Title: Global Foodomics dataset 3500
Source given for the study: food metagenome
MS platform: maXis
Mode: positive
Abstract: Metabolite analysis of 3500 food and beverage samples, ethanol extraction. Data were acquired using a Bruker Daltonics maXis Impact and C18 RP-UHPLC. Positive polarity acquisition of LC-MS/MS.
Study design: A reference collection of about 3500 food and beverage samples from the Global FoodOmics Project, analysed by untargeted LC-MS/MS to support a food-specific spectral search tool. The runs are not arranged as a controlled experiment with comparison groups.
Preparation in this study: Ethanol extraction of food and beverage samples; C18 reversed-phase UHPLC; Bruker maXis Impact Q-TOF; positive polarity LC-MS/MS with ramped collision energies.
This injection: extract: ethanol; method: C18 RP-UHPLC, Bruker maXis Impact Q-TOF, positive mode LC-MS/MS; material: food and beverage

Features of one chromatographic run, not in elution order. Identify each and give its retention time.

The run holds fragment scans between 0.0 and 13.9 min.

{"spectrum": "F1", "z": "1+", "precursor_mz": 291.1956, "MZ": [95.0513, 95.0859, 105.0448, 105.0709, 117.0683, 119.0857, 131.0861, 133.0644, 133.1015, 143.0847, 145.0979, 147.0795, 149.0981, 162.1021, 175.1115, 223.1330, 249.1476, 291.1944], "I": [5, 3, 3, 10, 4, 6, 5, 8, 6, 5, 8, 11, 5, 3, 3, 5, 5, 100], "annotation": ["", "C7H11+ (C11H16O3 lost)", "", "", "", "C9H11+ (C9H16O3 lost)", "C10H11+ (C8H16O3 lost)", "C9H9O+ (C9H18O2 lost)", "C10H13+ (C8H14O3 lost)", "C11H11+ (C7H16O3 lost)", "", "C10H11O+ (C8H16O2 lost)", "", "", "C12H15O+ (C6H12O2 lost)", "C13H19O3+ (C5H8 lost)", "C15H21O3+ (C3H6 lost)", "precursor"]}
Interpretation: The ion is C18H27O3+. tR 6.5 min.

{"spectrum": "F2", "z": "1+", "precursor_mz": 487.3058, "MZ": [79.0546, 81.0698, 91.0552, 93.0692, 95.0857, 105.0693, 107.0855, 119.0853, 129.0697, 133.1015, 143.0859, 145.1020, 147.1166, 161.1323, 171.1168, 189.1268, 207.1374, 487.3058], "I": [17, 19, 23, 34, 23, 32, 24, 41, 25, 18, 18, 27, 95, 45, 48, 30, 55, 100], "annotation": ["C6H7+", "C6H9+", "", "C7H9+", "C7H11+", "C8H9+", "C8H11+", "C9H11+", "C10H9+", "C10H13+", "C11H11+", "C11H13+", "C11H15+", "C12H17+", "C13H15+", "C13H17O+", "C13H19O2+", "precursor"]}
Interpretation: The ion is C29H43O6+. This ion alone may not settle the call. tR 7.5 min.

{"spectrum": "F3", "z": "1+", "precursor_mz": 557.3837, "MZ": [119.0842, 121.1012, 133.1006, 145.1013, 147.1165, 159.1161, 161.1312, 171.1157, 241.1946, 259.2057, 281.1739, 333.2430, 437.3407, 447.3245, 465.3375, 539.3729, 540.3781, 557.3839], "I": [26, 20, 31, 26, 71, 19, 40, 29, 24, 82, 43, 48, 20, 28, 44, 100, 44, 42], "annotation": ["", "C9H13+", "C10H13+", "C11H13+", "C11H15+", "C12H15+", "", "C13H15+", "C18H25+", "C18H27O+", "C16H25O4+", "C21H33O3+", "C30H45O2+ (C4H8O4 lost)", "C31H43O2+ (C3H10O4 lost)", "C31H45O3+ (C3H8O3 lost)", "C34H51O5+ (H2O lost)", "", "precursor"]}
Interpretation: The ion is C34H53O6+. tR 8.3 min.

{"spectrum": "F4", "z": "1+", "precursor_mz": 395.1341, "MZ": [91.0543, 119.0491, 121.0637, 137.0595, 138.0624, 151.0752, 165.0548, 199.0598], "I": [5, 12, 4, 100, 10, 12, 4, 7], "annotation": ["C7H7+", "C8H7O+", "", "C8H9O2+", "", "C9H11O2+", "C9H9O3+", "C9H11O5+ (C10H12O4 lost)"]}
Interpretation: Likely formula C19H22O9 ([M+H]+, ion C19H23O9+). tR 4.9 min.

{"spectrum": "F5", "z": "1+", "precursor_mz": 401.1209, "MZ": [91.0541, 119.0491, 137.0596, 138.0628, 139.0634, 159.0412, 195.0210, 211.0262, 225.0064, 229.0366, 241.0390, 265.0674, 266.0711, 267.0226, 285.0299, 331.0801, 361.0581, 401.1205], "I": [4, 3, 27, 8, 2, 1, 1, 3, 2, 2, 2, 5, 1, 2, 3, 3, 2, 100], "annotation": ["C7H7+", "C8H7O+", "C8H9O2+", "", "", "C8H8NaO2+", "", "", "", "", "", "C11H14NaO6+ (C8H8O2 lost)", "", "", "", "C17H15O7+ (C2H7NaO lost)", "", "precursor"]}
Interpretation: Likely formula C19H22O8 ([M+Na]+, ion C19H22NaO8+). tR 5.1 min.
Structure candidates for C19H22O8 [M+Na]+, most likely first: Oleuropein aglycone, CC=C1C(O)OC=C(C(=O)OC)C1CC(=O)OCCc1ccc(O)c(O)c1, p=0.20 | 2-(3,4-Dihydroxyphenylethyl)-6-epi-elenaiate, COC(=O)C1=COC(C)C(C=O)C1CC(=O)OCCc1ccc(O)c(O)c1, p=0.13 | CC=C(C=O)C(CC(=O)OCCc1ccc(O)c(O)c1)C(C=O)C(=O)OC, p=0.07 | something else, p=0.60

{"spectrum": "F6", "z": "1+", "precursor_mz": 346.1651, "MZ": [91.0548, 119.0502, 119.0774, 120.0526, 120.0803, 136.0764, 137.0597, 138.0668, 145.0480, 164.0699, 165.0715, 202.1073, 210.1119, 300.1230, 346.1651], "I": [8, 10, 3, 4, 27, 5, 60, 6, 4, 100, 8, 9, 14, 18, 36], "annotation": ["C7H7+", "", "", "", "C8H10N+", "C8H10NO+", "C8H9O2+", "", "", "C9H10NO2+ (C10H14O3 lost)", "", "C9H16NO4+ (C10H8O lost)", "C11H16NO3+ (C8H8O2 lost)", "C17H18NO4+ (C2H6O lost)", "precursor"]}
Interpretation: Likely formula C19H23NO5 ([M+H]+, ion C19H24NO5+). Class: Isoquinolines and derivatives. tR 3.8 min.
Structure candidates for C19H23NO5 [M+H]+, most likely first: Tretoquinol, COc1cc(CC2NCCc3cc(O)c(O)cc32)cc(OC)c1OC, p=0.37 | something else, p=0.63

{"spectrum": "F7", "z": "1+", "precursor_mz": 445.3684, "MZ": [81.0712, 97.0998, 107.0846, 121.1007, 123.1167, 135.1179, 137.0603, 139.0756, 140.0785, 149.1327, 151.0739, 163.1471, 165.0531, 165.0914, 193.0874, 307.2977, 417.3726, 445.3741], "I": [17, 10, 13, 9, 11, 15, 24, 100, 20, 10, 10, 18, 17, 12, 9, 16, 19, 12], "annotation": ["", "", "C8H11+", "C9H13+", "C9H15+", "", "C8H9O2+", "C8H11O2+", "", "C11H17+", "", "C12H19+", "", "C10H13O2+", "", "", "C28H49O2+ (CO lost)", ""]}
Interpretation: The ion is C29H49O3+. tR 10.7 min.
Structure candidates for C29H48O3 [M+H]+, most likely first: Cc1c(C)c2c(c(C=O)c1O)CCC(C)(CCCC(C)CCCC(C)CCCC(C)C)O2, p=0.08 | CC(=CCC1=C(C)C(=O)C2(C)OC2(C)C1=O)CCCC(C)CCCC(C)CCCC(C)C, p=0.04 | something else, p=0.88

{"spectrum": "F8", "z": "1+", "precursor_mz": 325.1438, "MZ": [129.0696, 145.0234, 165.0708, 167.0854, 168.0880, 177.0711, 178.0784, 179.0850, 180.0893, 194.0716, 195.0800, 196.0831, 205.0669, 223.0755, 224.0807, 233.0593, 251.0670, 251.1066], "I": [7, 8, 11, 97, 10, 22, 26, 54, 8, 11, 100, 12, 48, 90, 15, 31, 12, 18], "annotation": ["C10H9+ (C10H12O4 lost)", "", "", "C13H11+ (C7H10O4 lost)", "", "", "C14H10+•", "C14H11+ (C6H10O4 lost)", "", "C14H10O+•", "C14H11O+ (C6H10O3 lost)", "", "", "C15H11O2+ (C5H10O2 lost)", "", "", "", "C17H15O2+ (C3H6O2 lost)"]}
Interpretation: Likely formula C20H20O4 ([M+H]+, ion C20H21O4+). tR 7.1 min.
Structure candidates for C20H20O4 [M+H]+, most likely first: diethyl (E)-2,3-diphenylbut-2-enedioate, CCOC(=O)C(=C(C(=O)OCC)c1ccccc1)c1ccccc1, p=0.34 | something else, p=0.66

{"spectrum": "F9", "z": "1+", "precursor_mz": 265.1074, "MZ": [115.0543, 117.0693, 129.0714, 145.0643, 146.0681, 147.0797, 155.0598, 156.0571, 157.0628, 161.0618, 173.0596, 174.0643, 190.0625, 202.0602, 203.0706, 205.0873, 217.0867, 218.0866], "I": [24, 31, 7, 100, 11, 7, 29, 30, 8, 9, 79, 9, 60, 7, 10, 13, 47, 6], "annotation": ["C9H7+ (C5H10O5 lost)", "C9H9+ (C5H8O5 lost)", "", "C10H9O+ (C4H8O4 lost)", "", "C10H11O+ (C4H6O4 lost)", "", "C11H8O+•", "", "", "C11H9O2+ (C3H8O3 lost)", "", "C11H10O3+•", "", "C12H11O3+ (C2H6O2 lost)", "", "", ""]}
Interpretation: The ion is C14H17O5+. tR 4.6 min.
Structure candidates, most likely first: COC(=O)C=CC=Cc1cc(OC)c(O)c(OC)c1 as [M+H]+, p=0.06 | COc1cc(C2OCC3C(O)OCC23)cc(OC)c1O as [M+H-H2O]+, p=0.05 | something else, p=0.89

{"spectrum": "F10", "z": "1+", "precursor_mz": 137.0595, "MZ": [65.0390, 91.0545, 92.0569, 119.0495, 137.0607], "I": [11, 100, 8, 10, 4], "annotation": ["C5H5+ (C3H4O2 lost)", "C7H7+ (CH2O2 lost)", "", "C8H7O+ (H2O lost)", "precursor"]}
Interpretation: The ion is C8H9O2+. tR 4.2 min.

{"spectrum": "F11", "z": "1+", "precursor_mz": 227.0914, "MZ": [79.0545, 91.0537, 93.0699, 95.0500, 103.0536, 105.0446, 107.0494, 121.0649, 123.0082, 123.0441, 125.0573, 135.0439, 139.0388, 149.0596, 153.0530, 167.0703, 177.0535, 195.0654], "I": [15, 16, 15, 32, 32, 29, 42, 100, 17, 16, 17, 21, 16, 93, 42, 16, 20, 30], "annotation": ["C6H7+ (C5H8O5 lost)", "C7H7+ (C4H8O5 lost)", "C7H9+ (C4H6O5 lost)", "C6H7O+ (C5H8O4 lost)", "C8H7+ (C3H8O5 lost)", "", "C7H7O+ (C4H8O4 lost)", "C8H9O+ (C3H6O4 lost)", "", "C7H7O2+ (C4H8O3 lost)", "", "C8H7O2+ (C3H8O3 lost)", "C7H7O3+ (C4H8O2 lost)", "C9H9O2+ (C2H6O3 lost)", "", "C9H11O3+ (C2H4O2 lost)", "C10H9O3+ (CH6O2 lost)", "C10H11O4+ (CH4O lost)"]}
Interpretation: Likely formula C11H14O5 ([M+H]+, ion C11H15O5+). tR 4.0 min.

{"spectrum": "F12", "z": "1+", "precursor_mz": 357.1333, "MZ": [137.0595, 161.0600, 165.0536, 219.0793, 246.0669, 247.0753, 248.0825, 261.0910, 263.0697, 264.0770, 274.0625, 275.0704, 277.0862, 278.0931, 279.1007, 289.0861, 306.0880, 307.0966], "I": [100, 20, 34, 41, 23, 56, 23, 43, 22, 32, 20, 35, 35, 22, 39, 40, 21, 70], "annotation": ["C8H9O2+", "C10H9O2+ (C10H12O4 lost)", "C9H9O3+ (C11H12O3 lost)", "C16H11O+ (C4H10O5 lost)", "C17H10O2+•", "C17H11O2+ (C3H10O4 lost)", "C17H12O2+•", "C18H13O2+ (C2H8O4 lost)", "C17H11O3+ (C3H10O3 lost)", "C17H12O3+•", "C18H10O3+•", "C18H11O3+ (C2H10O3 lost)", "C18H13O3+ (C2H8O3 lost)", "C18H14O3+•", "C18H15O3+ (C2H6O3 lost)", "C19H13O3+ (CH8O3 lost)", "C19H14O4+•", "C19H15O4+ (CH6O2 lost)"]}
Interpretation: The ion is C20H21O6+. tR 4.7 min.

{"spectrum": "F13", "z": "1+", "precursor_mz": 396.1657, "MZ": [91.0546, 119.0489, 121.0641, 137.0592, 138.0633, 139.0379, 151.0370, 151.0750, 152.0790, 225.0755], "I": [8, 7, 13, 100, 8, 11, 3, 20, 6, 5], "annotation": ["C7H7+", "C8H7O+", "C8H9O+", "C8H9O2+", "", "C7H7O3+", "", "C9H11O2+", "", "C11H13O5+ (C8H13NO3 lost)"]}
Interpretation: Likely formula C19H22O8 ([M+NH4]+, ion C19H26NO8+). tR 5.1 min.
Structure candidates for C19H22O8 [M+NH4]+, most likely first: Oleuropein aglycone, CC=C1C(O)OC=C(C(=O)OC)C1CC(=O)OCCc1ccc(O)c(O)c1, p=0.29 | 2-(3,4-Dihydroxyphenylethyl)-6-epi-elenaiate, COC(=O)C1=COC(C)C(C=O)C1CC(=O)OCCc1ccc(O)c(O)c1, p=0.20 | COC(=O)CC1C(C(=O)OCCc2ccc(O)c(O)c2)=COC(C)C1C=O, p=0.03 | oleuropein (aldehyde form), CC(=O)OC1=COC(C)C(C=O)C1CC(=O)OCCc1ccc(O)c(O)c1, p=0.03 | something else, p=0.45

{"spectrum": "F14", "z": "1+", "precursor_mz": 330.1704, "MZ": [95.0490, 103.0535, 120.0804, 121.0650, 122.0678, 136.0749, 137.0599, 149.0602, 164.0705, 165.0750, 210.1132, 284.1274, 330.1692], "I": [5, 11, 33, 100, 11, 9, 8, 11, 90, 9, 7, 17, 42], "annotation": ["C6H7O+", "C8H7+", "C8H10N+", "C8H9O+", "", "C8H10NO+ (C11H14O3 lost)", "C8H9O2+ (C11H15NO2 lost)", "C9H9O2+ (C10H15NO2 lost)", "C9H10NO2+ (C10H14O2 lost)", "", "C11H16NO3+ (C8H8O lost)", "C17H18NO3+ (C2H6O lost)", "precursor"]}
Interpretation: Ion formula probably C19H24NO4+. tR 4.2 min.

{"spectrum": "F15", "z": "1+", "precursor_mz": 379.1391, "MZ": [91.0543, 119.0490, 137.0595, 138.0628, 139.0387, 225.0758], "I": [6, 10, 100, 8, 11, 4], "annotation": ["C7H7+", "C8H7O+", "C8H9O2+", "", "C7H7O3+", "C11H13O5+ (C8H10O3 lost)"]}
Interpretation: The ion is C19H23O8+. tR 5.1 min.

{"spectrum": "F16", "z": "1+", "precursor_mz": 505.3163, "MZ": [79.0549, 93.0697, 95.0858, 105.0702, 107.0855, 119.0855, 129.0693, 133.1012, 145.1008, 147.1166, 161.1328, 171.1169, 189.1275, 207.1379, 281.1745, 282.1788, 487.3056, 488.3092], "I": [11, 26, 11, 23, 13, 21, 14, 14, 17, 69, 32, 49, 24, 54, 100, 18, 39, 14], "annotation": ["C6H7+", "C7H9+", "C7H11+", "C8H9+", "C8H11+", "C9H11+", "C10H9+", "C10H13+", "C11H13+", "C11H15+", "C12H17+", "C13H15+", "C13H17O+", "C13H19O2+", "C16H25O4+", "", "C29H43O6+ (H2O lost)", ""]}
Interpretation: The ion is C29H45O7+. tR 7.5 min.

{"spectrum": "F17", "z": "1+", "precursor_mz": 211.0600, "MZ": [77.0385, 95.0490, 97.0281, 105.0427, 113.0589, 123.0430, 125.0232, 126.0252, 151.0383], "I": [5, 27, 4, 10, 3, 9, 100, 3, 10], "annotation": ["C6H5+ (C4H6O5 lost)", "C6H7O+ (C4H4O4 lost)", "C5H5O2+ (C5H6O3 lost)", "", "", "C7H7O2+ (C3H4O3 lost)", "C6H5O3+ (C4H6O2 lost)", "", "C8H7O3+ (C2H4O2 lost)"]}
Interpretation: The ion is C10H11O5+. tR 3.7 min.

{"spectrum": "F18", "z": "1+", "precursor_mz": 198.0913, "MZ": [91.0541, 115.0532, 128.0629, 130.0658, 142.0647, 143.0788, 144.0811, 152.0613, 153.0703, 154.0652, 155.0720, 156.0799, 168.0806, 170.0953, 180.0810, 181.0633, 183.0670, 198.0916], "I": [29, 12, 30, 11, 13, 10, 11, 8, 7, 57, 53, 8, 22, 23, 11, 8, 13, 100], "annotation": ["C7H7+ (C6H5NO lost)", "C9H7+ (C4H5NO lost)", "", "C9H8N+ (C4H4O lost)", "C10H8N+ (C3H4O lost)", "", "C10H10N+ (C3H2O lost)", "C12H8+•", "C12H9+ (CH3NO lost)", "C11H8N+ (C2H4O lost)", "C11H9N+•", "C11H10N+ (C2H2O lost)", "C12H10N+ (CH2O lost)", "C12H12N+ (CO lost)", "C13H10N+ (H2O lost)", "", "C12H9NO+•", "precursor"]}
Interpretation: The ion is C13H12NO+. tR 5.7 min.

{"spectrum": "F19", "z": "1+", "precursor_mz": 243.0862, "MZ": [95.0491, 105.0448, 111.0437, 123.0071, 123.0437, 125.0231, 127.0750, 139.0386, 140.0420, 151.0386, 165.0542], "I": [20, 4, 3, 6, 7, 47, 5, 100, 6, 7, 4], "annotation": ["C6H7O+ (C5H8O5 lost)", "", "", "", "C7H7O2+ (C4H8O4 lost)", "C6H5O3+ (C5H10O3 lost)", "C7H11O2+ (C4H4O4 lost)", "C7H7O3+ (C4H8O3 lost)", "", "C8H7O3+ (C3H8O3 lost)", "C9H9O3+ (C2H6O3 lost)"]}
Interpretation: Likely formula C11H14O6 ([M+H]+, ion C11H15O6+). tR 3.9 min.
Structure candidates for C11H14O6 [M+H]+, most likely first: Elenolic acid, COC(=O)C1=COC(C)C(C=O)C1CC(=O)O, p=0.18 | COC(=O)C1=COC(O)C2C(C)OC(=O)CC12, p=0.10 | something else, p=0.72

{"spectrum": "F20", "z": "1+", "precursor_mz": 397.1629, "MZ": [107.0852, 137.0577, 151.0368, 176.0506, 201.0536, 202.0549, 215.1063, 216.0757, 217.0810, 218.0801, 219.0580, 234.0861, 243.1279, 397.1649], "I": [3, 6, 4, 5, 10, 4, 4, 100, 18, 4, 4, 6, 5, 46], "annotation": ["", "", "", "", "C12H9O3+ (C9H17NaO3 lost)", "", "", "C11H13NaO3+•", "", "", "", "", "", "precursor"]}
Interpretation: [M+Na]+, C21H26O6, C=CCc1cc(OC)c(OC(C)C(O)c2ccc(O)c(OC)c2)c(OC)c1, 4-[2-(2,6-dimethoxy-4-prop-2-enylphenoxy)-1-hydroxypropyl]-2-methoxyphenol [level 2]. tR 6.0 min.

{"spectrum": "F21", "z": "1+", "precursor_mz": 531.2928, "MZ": [107.0853, 119.0851, 133.1026, 147.1162, 193.1254, 211.1308, 247.1307, 248.1312, 251.1248, 252.1306, 281.1760, 285.1696, 303.1569, 304.1575, 307.1520, 308.1547, 529.3500, 531.2932], "I": [1, 1, 1, 1, 1, 1, 13, 2, 9, 1, 4, 2, 13, 2, 7, 1, 2, 100], "annotation": ["C8H11+", "C9H11+", "", "C11H15+", "", "C10H20NaO3+", "C13H20NaO3+", "", "C12H20NaO4+", "", "", "C15H25O5+", "C16H24NaO4+", "", "C15H24NaO5+", "", "", "precursor"]}
Interpretation: Likely formula C28H44O8 ([M+Na]+, ion C28H44NaO8+). tR 6.5 min.

{"spectrum": "F22", "z": "1+", "precursor_mz": 450.2852, "MZ": [81.0711, 95.0854, 109.1006, 119.0471, 121.1009, 123.1170, 133.1009, 135.1167, 147.0436, 148.0480, 151.1103, 165.0545, 215.1775, 216.1824, 233.1911, 251.2003, 252.2048, 291.1925], "I": [6, 10, 11, 5, 7, 7, 9, 8, 100, 8, 8, 19, 10, 4, 8, 21, 4, 7], "annotation": ["", "C7H11+", "C8H13+", "", "C9H13+", "C9H15+", "C10H13+", "C10H15+", "C9H7O2+", "", "", "C9H9O3+", "", "", "", "C16H27O2+ (C9H13NO4 lost)", "", ""]}
Interpretation: Likely formula C25H36O6 ([M+NH4]+, ion C25H40NO6+). tR 6.8 min.

{"spectrum": "F23", "z": "1+", "precursor_mz": 233.0808, "MZ": [91.0540, 115.0538, 116.0588, 117.0696, 131.0487, 132.0565, 143.0494, 144.0569, 145.0645, 160.0517, 161.0573, 172.0520, 173.0587, 174.0668, 175.0752, 176.0809, 187.0757, 203.0698], "I": [6, 35, 6, 68, 10, 19, 6, 19, 84, 100, 18, 21, 9, 7, 41, 8, 24, 26], "annotation": ["C7H7+ (C6H6O4 lost)", "C9H7+ (C4H6O4 lost)", "", "C9H9+ (C4H4O4 lost)", "C9H7O+ (C4H6O3 lost)", "C9H8O+•", "C10H7O+ (C3H6O3 lost)", "C10H8O+•", "C10H9O+ (C3H4O3 lost)", "C10H8O2+•", "", "C11H8O2+•", "C11H9O2+ (C2H4O2 lost)", "", "C11H11O2+ (C2H2O2 lost)", "", "C12H11O2+ (CH2O2 lost)", "C12H11O3+ (CH2O lost)"]}
Interpretation: Likely formula C13H12O4 ([M+H]+, ion C13H13O4+). tR 4.8 min.

{"spectrum": "F24", "z": "1+", "precursor_mz": 297.1331, "MZ": [105.0694, 123.0823, 133.0645, 134.0697], "I": [14, 4, 100, 11], "annotation": ["C8H9+ (C7H12O6 lost)", "", "C9H9O+ (C6H12O5 lost)", ""]}
Interpretation: Likely formula C15H20O6 ([M+H]+, ion C15H21O6+). tR 6.0 min.

{"spectrum": "F25", "z": "1+", "precursor_mz": 433.1471, "MZ": [137.0604, 138.0647, 265.0681, 279.0818, 331.0782, 332.0859, 401.1203, 402.1240, 403.1169, 433.1473], "I": [10, 3, 7, 2, 11, 3, 57, 13, 3, 100], "annotation": ["C8H9O2+", "", "C11H14NaO6+ (C9H12O3 lost)", "", "C15H16NaO7+ (C5H10O2 lost)", "", "C19H22NaO8+ (CH4O lost)", "", "", "precursor"]}
Interpretation: Likely formula C20H26O9 ([M+Na]+, ion C20H26NaO9+). tR 5.0 min.
Structure candidates for C20H26O9 [M+Na]+, most likely first: COC(=O)C1=COC(C)C(C(O)OC)C1CC(=O)OCCc1ccc(O)c(O)c1, p=0.21 | something else, p=0.79

{"spectrum": "F26", "z": "1+", "precursor_mz": 287.1277, "MZ": [91.0543, 93.0695, 103.0540, 107.0487, 121.0646, 122.0671, 135.0431, 153.0175], "I": [3, 4, 7, 4, 100, 7, 4, 9], "annotation": ["", "C7H9+ (C10H10O4 lost)", "C8H7+ (C9H12O4 lost)", "", "C8H9O+ (C9H10O3 lost)", "", "", "C7H5O4+ (C10H14 lost)"]}
Interpretation: The ion is C17H19O4+. tR 4.7 min.

{"spectrum": "F27", "z": "1+", "precursor_mz": 361.1271, "MZ": [91.0556, 119.0475, 121.0618, 137.0290, 137.0592, 138.0637, 151.0390, 165.0550, 166.0595, 343.1145, 359.1824, 361.1277], "I": [6, 8, 3, 5, 100, 4, 8, 44, 8, 9, 6, 16], "annotation": ["", "", "", "", "C8H9O2+", "", "C8H7O3+", "C9H9O3+ (C10H12O4 lost)", "", "", "", "precursor"]}
Interpretation: The ion is C19H21O7+. tR 4.0 min.
Structure candidates for C19H22O8 [M+H-H2O]+, most likely first: Oleuropein aglycone, CC=C1C(O)OC=C(C(=O)OC)C1CC(=O)OCCc1ccc(O)c(O)c1, p=0.30 | 2-(3,4-Dihydroxyphenylethyl)-6-epi-elenaiate, COC(=O)C1=COC(C)C(C=O)C1CC(=O)OCCc1ccc(O)c(O)c1, p=0.06 | COC(=O)CC1C(C(=O)OCCc2ccc(O)c(O)c2)=COC(C)C1C=O, p=0.05 | oleuropein (aldehyde form), CC(=O)OC1=COC(C)C(C=O)C1CC(=O)OCCc1ccc(O)c(O)c1, p=0.04 | something else, p=0.55

{"spectrum": "F28", "z": "1+", "precursor_mz": 325.2015, "MZ": [95.0495, 95.0845, 105.0700, 107.0484, 109.0643, 119.0854, 121.0655, 121.1015, 131.0837, 133.0644, 133.1018, 145.0652, 145.1005, 147.0793, 161.0957, 165.0894, 205.1588, 233.1539], "I": [24, 26, 30, 69, 38, 26, 30, 24, 42, 22, 29, 32, 24, 28, 44, 22, 22, 100], "annotation": ["C6H7O+", "C7H11+", "C8H9+", "C7H7O+", "C7H9O+", "C9H11+", "C8H9O+", "C9H13+", "", "C9H9O+ (C9H20O4 lost)", "C10H13+ (C8H16O5 lost)", "C10H9O+ (C8H20O4 lost)", "C11H13+ (C7H16O5 lost)", "C10H11O+ (C8H18O4 lost)", "C11H13O+ (C7H16O4 lost)", "", "C14H21O+ (C4H8O4 lost)", "C15H21O2+ (C3H8O3 lost)"]}
Interpretation: The ion is C18H29O5+. tR 6.1 min.

{"spectrum": "F29", "z": "1+", "precursor_mz": 303.1230, "MZ": [91.0543, 107.0489, 119.0488, 137.0593, 138.0629], "I": [11, 8, 18, 100, 8], "annotation": ["C7H7+", "C7H7O+ (C10H12O4 lost)", "C8H7O+ (C9H12O4 lost)", "C8H9O2+ (C9H10O3 lost)", ""]}
Interpretation: Likely formula C17H18O5 ([M+H]+, ion C17H19O5+). tR 4.3 min.
